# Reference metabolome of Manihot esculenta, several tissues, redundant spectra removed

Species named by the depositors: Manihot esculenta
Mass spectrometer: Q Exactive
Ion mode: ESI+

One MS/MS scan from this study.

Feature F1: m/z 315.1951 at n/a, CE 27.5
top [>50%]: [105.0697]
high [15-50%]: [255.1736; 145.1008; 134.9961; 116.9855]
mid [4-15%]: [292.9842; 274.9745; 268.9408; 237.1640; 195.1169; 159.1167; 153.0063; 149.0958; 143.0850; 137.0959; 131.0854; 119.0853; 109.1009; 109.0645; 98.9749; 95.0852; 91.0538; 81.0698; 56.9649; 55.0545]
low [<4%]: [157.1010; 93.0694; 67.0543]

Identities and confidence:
F1 (315.1951): Ion formula C20H27O3+; adduct and structure open. Estimated probability 1.00.
Peak formulas, by exact mass: 255.1736 C18H23O+ (loss of C2H4O2); 237.1640 C18H21+ (loss of C2H6O3); 195.1169 C15H15+; 159.1167 C12H15+; 149.0958 C10H13O+; 145.1008 C11H13+; 143.0850 C11H11+; 137.0959 C9H13O+; 131.0854 C10H11+; 119.0853 C9H11+; 109.1009 C8H13+; 109.0645 C7H9O+; 105.0697 C8H9+; 95.0852 C7H11+; 91.0538 C7H7+; 81.0698 C6H9+; 55.0545 C4H7+
